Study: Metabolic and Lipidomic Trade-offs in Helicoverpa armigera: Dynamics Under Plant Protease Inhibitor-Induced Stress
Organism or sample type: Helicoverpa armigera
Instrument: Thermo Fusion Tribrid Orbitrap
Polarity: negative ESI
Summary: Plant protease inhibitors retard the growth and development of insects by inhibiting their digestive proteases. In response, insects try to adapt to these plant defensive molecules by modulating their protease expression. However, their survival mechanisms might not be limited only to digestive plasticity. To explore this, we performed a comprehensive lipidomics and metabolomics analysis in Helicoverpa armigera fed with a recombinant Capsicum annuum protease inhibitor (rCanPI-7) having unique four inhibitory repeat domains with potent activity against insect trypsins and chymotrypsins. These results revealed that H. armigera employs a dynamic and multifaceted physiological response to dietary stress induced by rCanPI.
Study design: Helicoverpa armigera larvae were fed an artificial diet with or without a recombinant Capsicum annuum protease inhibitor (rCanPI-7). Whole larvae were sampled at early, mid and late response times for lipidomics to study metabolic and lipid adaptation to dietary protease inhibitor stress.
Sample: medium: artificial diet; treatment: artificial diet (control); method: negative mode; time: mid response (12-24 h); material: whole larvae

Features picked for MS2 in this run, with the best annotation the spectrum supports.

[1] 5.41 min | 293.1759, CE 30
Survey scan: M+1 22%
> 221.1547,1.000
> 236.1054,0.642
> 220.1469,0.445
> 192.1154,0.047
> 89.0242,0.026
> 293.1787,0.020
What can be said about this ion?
Formula only (level 4): ion C17H25O4-; adduct uncertain.
Fragment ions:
m/z 293.1787 precursor
m/z 236.1054 C13H16O4-•
m/z 221.1547 C14H21O2-
m/z 220.1469 C14H20O2-•

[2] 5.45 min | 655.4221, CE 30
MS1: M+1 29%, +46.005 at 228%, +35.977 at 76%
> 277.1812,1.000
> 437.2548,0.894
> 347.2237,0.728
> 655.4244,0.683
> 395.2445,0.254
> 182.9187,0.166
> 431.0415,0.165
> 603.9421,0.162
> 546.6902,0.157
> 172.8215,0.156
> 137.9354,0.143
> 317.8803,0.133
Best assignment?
Ion C39H59O8-, likely [M-H]- of C39H60O8; structure open. Likely class: Benzene and substituted derivatives.
Fragment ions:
m/z 655.4244 precursor
m/z 437.2548 C24H37O7-
m/z 395.2445 C22H35O6-
m/z 347.2237 C21H31O4-
m/z 277.1812 C17H25O3-
Chance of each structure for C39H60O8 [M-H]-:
CC(C)(C)c1cc(CCC(=O)OCC(CO)(CO)COC(=O)CCc2cc(C(C)(C)C)c(O)c(C(C)(C)C)c2)cc(C(C)(C)C)c1O (0.53)
not listed (0.47)

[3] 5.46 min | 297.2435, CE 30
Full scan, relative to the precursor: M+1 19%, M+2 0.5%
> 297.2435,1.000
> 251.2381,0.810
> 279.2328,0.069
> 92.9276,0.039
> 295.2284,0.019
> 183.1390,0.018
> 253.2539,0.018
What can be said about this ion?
Ion formula C18H33O3-; adduct and structure open. Likely class: Fatty Acyls. Possibly formed in the source.
Fragment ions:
m/z 297.2435 precursor
m/z 279.2328 C18H31O2-
m/z 251.2381 C17H31O-

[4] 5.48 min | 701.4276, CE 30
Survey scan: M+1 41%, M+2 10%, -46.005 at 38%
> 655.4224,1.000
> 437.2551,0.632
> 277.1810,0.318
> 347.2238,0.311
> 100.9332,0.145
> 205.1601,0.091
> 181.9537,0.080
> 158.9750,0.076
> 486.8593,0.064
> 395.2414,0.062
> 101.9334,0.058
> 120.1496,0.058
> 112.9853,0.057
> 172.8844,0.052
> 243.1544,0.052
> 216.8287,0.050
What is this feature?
Ion formula C40H61O10-; adduct and structure open.
Fragment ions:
m/z 655.4224 C39H59O8-
m/z 437.2551 C24H37O7-
m/z 347.2238 C21H31O4-
m/z 277.1810 C17H25O3-
m/z 205.1601 C14H21O-

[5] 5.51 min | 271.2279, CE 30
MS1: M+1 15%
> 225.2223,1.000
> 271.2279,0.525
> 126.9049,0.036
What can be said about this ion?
Ion formula C16H31O3-; adduct and structure open.
Fragment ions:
m/z 271.2279 precursor
m/z 225.2223 C15H29O-

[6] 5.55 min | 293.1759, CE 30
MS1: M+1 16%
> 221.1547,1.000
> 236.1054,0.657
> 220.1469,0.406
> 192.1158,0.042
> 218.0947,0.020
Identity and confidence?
The ion is best explained as C17H25O4-.
Fragment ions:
m/z 236.1054 C13H16O4-•
m/z 221.1547 C14H21O2-
m/z 220.1469 C14H20O2-•

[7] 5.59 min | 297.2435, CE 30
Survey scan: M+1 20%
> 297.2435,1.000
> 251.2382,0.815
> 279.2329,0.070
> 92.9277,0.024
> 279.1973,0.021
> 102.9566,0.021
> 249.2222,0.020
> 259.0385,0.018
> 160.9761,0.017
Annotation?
Ion formula C18H33O3-; adduct and structure open. Likely class: Fatty Acyls.
Fragment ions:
m/z 297.2435 precursor
m/z 279.2329 C18H31O2-
m/z 251.2382 C17H31O-

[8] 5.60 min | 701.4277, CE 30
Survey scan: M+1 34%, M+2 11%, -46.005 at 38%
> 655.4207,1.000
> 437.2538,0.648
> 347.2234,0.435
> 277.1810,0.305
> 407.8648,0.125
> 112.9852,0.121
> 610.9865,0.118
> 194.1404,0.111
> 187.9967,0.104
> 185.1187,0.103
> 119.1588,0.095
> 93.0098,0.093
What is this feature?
Ion formula C40H61O10-; adduct and structure open.
Fragment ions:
m/z 655.4207 C39H59O8-
m/z 437.2538 C24H37O7-
m/z 347.2234 C21H31O4-
m/z 277.1810 C17H25O3-
m/z 187.9967 C6H4O7-•
m/z 185.1187 C10H17O3-

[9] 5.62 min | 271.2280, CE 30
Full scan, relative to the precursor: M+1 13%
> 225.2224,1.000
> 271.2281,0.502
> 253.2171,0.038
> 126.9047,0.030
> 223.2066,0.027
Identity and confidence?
Ion formula C16H31O3-; adduct and structure open. Likely class: Fatty Acyls.
Fragment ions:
m/z 271.2281 precursor
m/z 225.2224 C15H29O-

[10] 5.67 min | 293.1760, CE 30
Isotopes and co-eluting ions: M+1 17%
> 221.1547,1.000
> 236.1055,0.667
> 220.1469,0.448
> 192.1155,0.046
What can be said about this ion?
Precursor ion composition C17H25O4-; no structure assigned.
Fragment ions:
m/z 236.1055 C13H16O4-•
m/z 221.1547 C14H21O2-
m/z 220.1469 C14H20O2-•

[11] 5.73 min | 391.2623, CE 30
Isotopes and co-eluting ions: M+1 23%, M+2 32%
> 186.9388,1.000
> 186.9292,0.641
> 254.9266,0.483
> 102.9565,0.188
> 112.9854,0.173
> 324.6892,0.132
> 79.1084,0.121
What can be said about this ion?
No annotation.

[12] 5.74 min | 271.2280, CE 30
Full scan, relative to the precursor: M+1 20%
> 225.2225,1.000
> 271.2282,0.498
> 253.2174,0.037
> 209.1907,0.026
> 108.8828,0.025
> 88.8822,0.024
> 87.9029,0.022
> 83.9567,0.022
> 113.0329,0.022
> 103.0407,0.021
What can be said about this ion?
Ion formula C16H31O3-; adduct and structure open. Likely class: Fatty Acyls.
Fragment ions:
m/z 271.2282 precursor
m/z 225.2225 C15H29O-

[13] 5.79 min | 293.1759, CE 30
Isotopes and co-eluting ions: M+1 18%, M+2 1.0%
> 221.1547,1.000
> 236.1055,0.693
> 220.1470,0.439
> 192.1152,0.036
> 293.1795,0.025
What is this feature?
Level 4: C17H25O4-.
Fragment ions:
m/z 236.1055 C13H16O4-•
m/z 221.1547 C14H21O2-
m/z 220.1470 C14H20O2-•

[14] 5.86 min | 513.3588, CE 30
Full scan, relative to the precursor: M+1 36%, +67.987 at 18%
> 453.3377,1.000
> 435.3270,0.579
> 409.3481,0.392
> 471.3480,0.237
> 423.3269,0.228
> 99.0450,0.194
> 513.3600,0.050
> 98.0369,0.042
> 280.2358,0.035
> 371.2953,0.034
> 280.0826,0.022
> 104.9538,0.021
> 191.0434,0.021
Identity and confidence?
Ion formula probably C32H49O5-.
Fragment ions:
m/z 513.3600 precursor
m/z 471.3480 C30H47O4-
m/z 453.3377 C30H45O3-
m/z 435.3270 C30H43O2-
m/z 423.3269 C29H43O2-
m/z 409.3481 C29H45O-
m/z 99.0450 C5H7O2-

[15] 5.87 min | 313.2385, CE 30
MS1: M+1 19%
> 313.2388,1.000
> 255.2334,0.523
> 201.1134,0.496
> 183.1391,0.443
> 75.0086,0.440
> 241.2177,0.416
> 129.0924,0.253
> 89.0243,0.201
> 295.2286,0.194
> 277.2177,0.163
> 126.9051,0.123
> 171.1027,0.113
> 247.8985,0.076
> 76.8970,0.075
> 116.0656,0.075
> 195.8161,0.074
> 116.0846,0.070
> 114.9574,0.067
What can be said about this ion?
Ion formula C18H33O4-; adduct and structure open.
Fragment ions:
m/z 313.2388 precursor
m/z 295.2286 C18H31O3-
m/z 277.2177 C18H29O2-
m/z 255.2334 C16H31O2-
m/z 241.2177 C15H29O2-
m/z 201.1134 C10H17O4-
m/z 183.1391 C11H19O2-
m/z 171.1027 C9H15O3-
m/z 129.0924 C7H13O2-
m/z 89.0243 C3H5O3-
m/z 75.0086 C2H3O3-

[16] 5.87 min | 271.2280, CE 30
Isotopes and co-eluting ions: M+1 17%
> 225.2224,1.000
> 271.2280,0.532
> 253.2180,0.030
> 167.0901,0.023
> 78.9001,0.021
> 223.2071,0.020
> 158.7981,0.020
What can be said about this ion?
Ion formula C16H31O3-; adduct and structure open. Likely class: Fatty Acyls.
Fragment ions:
m/z 271.2280 precursor
m/z 225.2224 C15H29O-

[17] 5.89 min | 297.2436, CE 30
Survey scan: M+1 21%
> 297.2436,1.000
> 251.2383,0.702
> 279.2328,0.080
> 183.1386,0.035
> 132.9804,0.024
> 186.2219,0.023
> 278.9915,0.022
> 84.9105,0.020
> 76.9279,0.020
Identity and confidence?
Ion formula C18H33O3-; adduct and structure open.
Fragment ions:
m/z 297.2436 precursor
m/z 279.2328 C18H31O2-
m/z 251.2383 C17H31O-
m/z 183.1386 C11H19O2-

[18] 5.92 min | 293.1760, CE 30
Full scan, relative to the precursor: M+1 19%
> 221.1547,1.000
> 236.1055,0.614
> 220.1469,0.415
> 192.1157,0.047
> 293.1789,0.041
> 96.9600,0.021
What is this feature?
Precursor ion composition C17H25O4-; no structure assigned.
Fragment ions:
m/z 293.1789 precursor
m/z 236.1055 C13H16O4-•
m/z 221.1547 C14H21O2-
m/z 220.1469 C14H20O2-•

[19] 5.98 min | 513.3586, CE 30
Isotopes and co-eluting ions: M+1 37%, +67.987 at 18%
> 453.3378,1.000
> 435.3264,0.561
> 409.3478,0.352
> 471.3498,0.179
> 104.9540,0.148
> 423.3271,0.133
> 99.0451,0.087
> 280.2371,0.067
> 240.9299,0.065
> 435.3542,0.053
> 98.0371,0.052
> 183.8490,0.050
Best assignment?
Ion formula probably C32H49O5-.
Fragment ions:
m/z 471.3498 C30H47O4-
m/z 453.3378 C30H45O3-
m/z 435.3264 C30H43O2-
m/z 423.3271 C29H43O2-
m/z 409.3478 C29H45O-
m/z 99.0451 C5H7O2-

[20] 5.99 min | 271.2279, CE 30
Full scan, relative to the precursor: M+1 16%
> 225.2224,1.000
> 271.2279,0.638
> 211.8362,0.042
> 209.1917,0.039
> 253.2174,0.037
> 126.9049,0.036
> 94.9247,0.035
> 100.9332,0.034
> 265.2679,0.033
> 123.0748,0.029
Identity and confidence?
Ion formula C16H31O3-; adduct and structure open. Likely class: Fatty Acyls.
Fragment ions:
m/z 271.2279 precursor
m/z 225.2224 C15H29O-

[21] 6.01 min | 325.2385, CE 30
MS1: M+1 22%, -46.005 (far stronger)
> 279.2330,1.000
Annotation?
Ion formula C19H33O4-; adduct and structure open.
Fragment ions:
m/z 279.2330 C18H31O2-

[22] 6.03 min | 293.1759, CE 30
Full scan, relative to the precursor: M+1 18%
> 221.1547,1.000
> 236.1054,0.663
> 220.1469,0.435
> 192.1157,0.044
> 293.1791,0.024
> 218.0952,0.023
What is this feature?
Precursor ion composition C17H25O4-; no structure assigned.
Fragment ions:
m/z 293.1791 precursor
m/z 236.1054 C13H16O4-•
m/z 221.1547 C14H21O2-
m/z 220.1469 C14H20O2-•

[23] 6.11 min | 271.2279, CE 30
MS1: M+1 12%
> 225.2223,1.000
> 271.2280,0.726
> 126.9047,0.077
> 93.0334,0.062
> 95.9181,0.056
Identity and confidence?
Ion formula C16H31O3-; adduct and structure open. Likely class: Fatty Acyls.
Fragment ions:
m/z 271.2280 precursor
m/z 225.2223 C15H29O-

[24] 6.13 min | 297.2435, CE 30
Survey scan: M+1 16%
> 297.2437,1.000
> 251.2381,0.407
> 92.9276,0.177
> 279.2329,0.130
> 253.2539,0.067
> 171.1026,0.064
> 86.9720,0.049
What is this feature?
Ion formula C18H33O3-; adduct and structure open. Likely class: Fatty Acyls.
Fragment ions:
m/z 297.2437 precursor
m/z 279.2329 C18H31O2-
m/z 253.2539 C17H33O-
m/z 251.2381 C17H31O-
m/z 171.1026 C9H15O3-

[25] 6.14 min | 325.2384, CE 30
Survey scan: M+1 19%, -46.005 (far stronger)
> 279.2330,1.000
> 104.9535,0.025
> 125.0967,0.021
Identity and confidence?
Ion formula C19H33O4-; adduct and structure open.
Fragment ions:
m/z 279.2330 C18H31O2-

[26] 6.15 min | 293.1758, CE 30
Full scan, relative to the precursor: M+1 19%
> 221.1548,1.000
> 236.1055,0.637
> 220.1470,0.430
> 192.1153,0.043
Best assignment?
C17H25O4- fits the precursor and fragments; [M-H]- of C17H26O4. Structure not assigned.
Fragment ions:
m/z 236.1055 C13H16O4-•
m/z 221.1548 C14H21O2-
m/z 220.1470 C14H20O2-•

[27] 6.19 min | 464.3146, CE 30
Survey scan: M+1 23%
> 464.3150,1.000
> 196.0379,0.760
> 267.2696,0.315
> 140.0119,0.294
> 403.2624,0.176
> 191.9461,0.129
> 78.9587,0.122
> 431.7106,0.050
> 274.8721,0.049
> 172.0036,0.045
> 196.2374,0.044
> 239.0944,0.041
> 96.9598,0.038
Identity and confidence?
Ion formula C23H47NO6P-; adduct and structure open.
Fragment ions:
m/z 464.3150 precursor
m/z 403.2624 C21H40O5P-
m/z 267.2696 C18H35O-
m/z 196.0379 C5H11NO5P-
m/z 140.0119 C2H7NO4P-
m/z 78.9587 O3P-

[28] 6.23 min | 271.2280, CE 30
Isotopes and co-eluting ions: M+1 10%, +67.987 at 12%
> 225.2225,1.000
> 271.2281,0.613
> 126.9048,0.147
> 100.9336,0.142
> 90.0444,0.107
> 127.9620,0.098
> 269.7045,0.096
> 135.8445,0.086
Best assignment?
Ion formula C16H31O3-; adduct and structure open. Likely class: Fatty Acyls.
Fragment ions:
m/z 271.2281 precursor
m/z 225.2225 C15H29O-

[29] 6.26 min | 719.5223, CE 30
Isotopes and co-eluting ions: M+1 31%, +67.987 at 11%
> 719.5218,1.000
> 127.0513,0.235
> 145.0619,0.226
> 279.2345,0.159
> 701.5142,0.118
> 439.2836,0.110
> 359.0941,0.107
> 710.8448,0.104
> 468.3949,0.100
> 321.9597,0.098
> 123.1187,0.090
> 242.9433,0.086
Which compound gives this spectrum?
Best formula C41H72N2O8 as [M-H]-; not identified further.
Fragment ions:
m/z 719.5218 precursor
m/z 701.5142 C41H69N2O7-
m/z 439.2836 C23H39N2O6-
m/z 279.2345 C18H31O2-
m/z 145.0619 C5H9N2O3-
m/z 127.0513 C5H7N2O2-
m/z 123.1187 C9H15-
